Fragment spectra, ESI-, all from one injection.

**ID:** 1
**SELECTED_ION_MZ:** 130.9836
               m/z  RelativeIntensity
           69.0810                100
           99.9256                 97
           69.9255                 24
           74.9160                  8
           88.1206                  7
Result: No annotation.

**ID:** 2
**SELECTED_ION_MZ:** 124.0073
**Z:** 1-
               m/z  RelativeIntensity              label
           79.9571                100
          124.0072                 59        precursor
           94.9806                 13 CH3O3S- (CH3N lost)
Result: [M-H]- of C2H7NO3S: Taurine, NCCS(=O)(=O)O. Likely class: Organic sulfonic acids and derivatives.
Chance of each structure for C2H7NO3S [M-H]-: Taurine, NCCS(=O)(=O)O, p=0.96; not listed, p=0.04

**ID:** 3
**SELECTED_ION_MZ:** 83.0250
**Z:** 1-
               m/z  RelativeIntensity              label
           83.0252                100        precursor
           68.0015                 10          C2N2O-•
           69.9297                  2
           69.9069                  2
Result: C3H3N2O-; most likely C3H4N2O as [M-H]-. No structure assigned.

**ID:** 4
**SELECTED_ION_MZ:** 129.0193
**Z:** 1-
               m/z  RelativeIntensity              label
           85.0291                100 C4H5O2- (CO2 lost)
          101.0242                 25 C4H5O3- (CO lost)
          129.0195                 11        precursor
           69.9265                 10
           69.9364                  8
           70.9415                  5
Result: C5H5O4-; most likely C5H6O4 as [M-H]-. No structure assigned.
Chance of each structure for C5H6O4 [M-H]-: Itaconic acid, C=C(CC(=O)O)C(=O)O, p=0.37; O=C1CCC(C(=O)O)O1, p=0.07; 3-hydroxy-4-oxopent-2-enoic acid, CC(=O)C(O)=CC(=O)O, p=0.07; not listed, p=0.49

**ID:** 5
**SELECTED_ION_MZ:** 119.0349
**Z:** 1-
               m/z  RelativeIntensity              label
           75.0085                100 C2H3O3- (C2H4O lost)
          119.0348                 94        precursor
           59.0133                 68 C2H3O2- (C2H4O2 lost)
           72.9929                 55 C2HO3- (C2H6O lost)
           69.9546                 12
           73.0291                  9 C3H5O2- (CH2O2 lost)
          101.9239                  7
           70.0996                  5
Result: Ion formula C4H7O4-; adduct and structure open. Likely class: Organooxygen compounds.

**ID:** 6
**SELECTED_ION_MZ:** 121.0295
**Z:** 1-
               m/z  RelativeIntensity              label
          121.0295                100        precursor
           92.0267                 65          C6H4O-•
           70.0606                 40
           70.0541                 20
           69.9114                  6
           85.9818                  4
Result: C7H5O2-; most likely C7H6O2 as [M-H]-. No structure assigned. Likely class: Organooxygen compounds.
Chance of each structure for C7H6O2 [M-H]-: 4-hydroxybenzaldehyde, O=Cc1ccc(O)cc1, p=0.30; 2-Hydroxybenzaldehyde, O=Cc1ccccc1O, p=0.13; 3-Hydroxybenzaldehyde, O=Cc1cccc(O)c1, p=0.07; not listed, p=0.50

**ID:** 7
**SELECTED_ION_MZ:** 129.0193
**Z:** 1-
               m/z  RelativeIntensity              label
           85.0295                100 C4H5O2- (CO2 lost)
          101.0241                 37 C4H5O3- (CO lost)
           69.9357                 22
          129.0194                 14        precursor
Result: C5H5O4-; most likely C5H6O4 as [M-H]-. No structure assigned.
Chance of each structure for C5H6O4 [M-H]-: Itaconic acid, C=C(CC(=O)O)C(=O)O, p=0.36; O=C1CCC(C(=O)O)O1, p=0.07; 3-hydroxy-4-oxopent-2-enoic acid, CC(=O)C(O)=CC(=O)O, p=0.07; not listed, p=0.50

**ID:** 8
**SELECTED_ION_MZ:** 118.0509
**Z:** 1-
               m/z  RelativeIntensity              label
           74.0243                100 C2H4NO2- (C2H4O lost)
           69.9266                 27
           59.0132                 23 C2H3O2- (C2H5NO lost)
           62.9281                 12
Result: C4H8NO3-; most likely C4H9NO3 as [M-H]-. No structure assigned.
Chance of each structure for C4H9NO3 [M-H]-: .gamma.-Amino-.beta.-hydroxybutyric acid, NCC(O)CC(=O)O, p=0.30; threonine, CC(O)C(N)C(=O)O, p=0.09; O-methylserine, COCC(N)C(=O)O, p=0.03; not listed, p=0.58

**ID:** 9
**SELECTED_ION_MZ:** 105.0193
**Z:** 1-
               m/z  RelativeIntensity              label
          105.0192                100        precursor
           75.0085                 71 C2H3O3- (CH2O lost)
           59.0132                 33 C2H3O2- (CH2O2 lost)
           72.9926                 33 C2HO3- (CH4O lost)
           70.9033                 18
          103.0973                  4
Result: Ion formula C3H5O4-; adduct and structure open.

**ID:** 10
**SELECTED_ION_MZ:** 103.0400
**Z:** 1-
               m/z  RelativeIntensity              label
           57.0342                100 C3H5O- (CH2O2 lost)
          103.0400                 62        precursor
           69.8794                 18
           73.0291                  5 C3H5O2- (CH2O lost)
Result: Ion formula C4H7O3-; adduct and structure open.

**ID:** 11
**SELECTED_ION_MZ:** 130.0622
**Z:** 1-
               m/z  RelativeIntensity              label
           88.0401                100 C3H6NO2- (CH2N2 lost)
           95.9013                  8
           59.0600                  8
           81.1163                  7
Result: C4H8N3O2-; most likely C4H9N3O2 as [M-H]-. No structure assigned. Likely class: Carboxylic acids and derivatives.
Chance of each structure for C4H9N3O2 [M-H]-: Creatine, CN(CC(=O)O)C(=N)N, p=0.36; 3-Guanidinopropionic acid, NC(N)=NCCC(=O)O, p=0.04; not listed, p=0.60

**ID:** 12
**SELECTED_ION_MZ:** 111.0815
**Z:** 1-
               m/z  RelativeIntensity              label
           69.0341                100 C4H5O- (C3H6 lost)
          111.0814                 89        precursor
           67.0185                 19 C4H3O- (C3H8 lost)
Result: C7H11O-; most likely C7H12O as [M-H]-. No structure assigned.
Chance of each structure for C7H12O [M-H]-: 2-methylhexa-2,4-dien-3-ol, CC=CC(O)=C(C)C, p=0.21; 1,6-Heptadien-4-ol, C=CCC(O)CC=C, p=0.10; 4-methylcyclohexen-1-ol, CC1CC=C(O)CC1, p=0.07; 1-cyclopropylidenebutan-1-ol, CCCC(O)=C1CC1, p=0.03; not listed, p=0.59

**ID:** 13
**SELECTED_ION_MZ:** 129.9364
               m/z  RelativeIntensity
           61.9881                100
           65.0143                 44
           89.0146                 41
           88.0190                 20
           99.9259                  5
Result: No confident match or formula.

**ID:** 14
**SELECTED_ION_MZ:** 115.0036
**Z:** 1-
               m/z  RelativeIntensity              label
           71.0135                100 C3H3O2- (CO2 lost)
Result: C4H3O4-; most likely C4H4O4 as [M-H]-. No structure assigned.
Chance of each structure for C4H4O4 [M-H]-: Fumaric acid, O=C(O)C=CC(=O)O, p=0.48; 2-methyl-3-oxooxirane-2-carboxylic acid, CC1(C(=O)O)OC1=O, p=0.05; 3-hydroxy-4-oxobut-2-enoic acid, O=CC(O)=CC(=O)O, p=0.05; not listed, p=0.42

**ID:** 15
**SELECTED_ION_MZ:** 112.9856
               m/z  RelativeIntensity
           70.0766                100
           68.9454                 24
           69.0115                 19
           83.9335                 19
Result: Unknown.

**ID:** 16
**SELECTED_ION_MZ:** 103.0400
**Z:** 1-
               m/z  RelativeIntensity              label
           59.0134                100 C2H3O2- (C2H4O lost)
          103.0396                 13        precursor
           57.0518                  7
           62.9825                  6
           82.0325                  6
Result: Ion formula C4H7O3-; adduct and structure open.

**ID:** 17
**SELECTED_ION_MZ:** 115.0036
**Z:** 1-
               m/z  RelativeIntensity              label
           71.0135                100 C3H3O2- (CO2 lost)
           70.0381                 28
           97.9315                  8
Result: C4H3O4-; most likely C4H4O4 as [M-H]-. No structure assigned.
Chance of each structure for C4H4O4 [M-H]-: Fumaric acid, O=C(O)C=CC(=O)O, p=0.48; 2-methyl-3-oxooxirane-2-carboxylic acid, CC1(C(=O)O)OC1=O, p=0.05; 3-hydroxy-4-oxobut-2-enoic acid, O=CC(O)=CC(=O)O, p=0.05; not listed, p=0.42

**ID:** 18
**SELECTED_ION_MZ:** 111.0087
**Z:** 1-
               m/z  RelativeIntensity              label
           67.0183                100 C4H3O- (CO2 lost)
          111.0085                 95        precursor
           69.8855                 33
           69.8780                 19
           69.9160                  5
Result: C5H3O3-; most likely C5H4O3 as [M-H]-. No structure assigned.
Chance of each structure for C5H4O3 [M-H]-: 2-Furoic acid, O=C(O)c1ccco1, p=0.17; 3-Furoic acid, O=C(O)c1ccoc1, p=0.07; 6-hydroxypyran-2-one, O=c1cccc(O)o1, p=0.05; Itaconic anhydride, C=C1CC(=O)OC1=O, p=0.03; not listed, p=0.68

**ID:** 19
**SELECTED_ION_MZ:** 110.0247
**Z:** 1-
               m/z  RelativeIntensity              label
           82.0294                100 C4H4NO- (CO lost)
          110.0248                 52        precursor
           66.0345                 13 C4H4N- (CO2 lost)
           55.0182                  4 C3H3O- (C2HNO lost)
Result: C5H4NO2-; most likely C5H5NO2 as [M-H]-. No structure assigned.
Chance of each structure for C5H5NO2 [M-H]-: 4-hydroxy-1H-pyrrole-2-carbaldehyde, O=Cc1cc(O)c[nH]1, p=0.13; 2,3-Dihydroxypyridine, Oc1cccnc1O, p=0.09; 2,5-Dihydroxypyridine, Oc1ccc(O)nc1, p=0.07; not listed, p=0.71

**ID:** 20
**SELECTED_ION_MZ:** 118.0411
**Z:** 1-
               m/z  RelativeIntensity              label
           66.0095                100
           64.0191                 94 C4H2N- (C2H2N2 lost)
          118.0415                 35        precursor
          100.9259                 24
           77.0143                 16 C4HN2- (C2H3N lost)
           91.0300                 14 C5H3N2- (HCN lost)
           50.0031                  7 C3N- (C3H4N2 lost)
Result: C6H4N3-; most likely C6H5N3 as [M-H]-. No structure assigned.
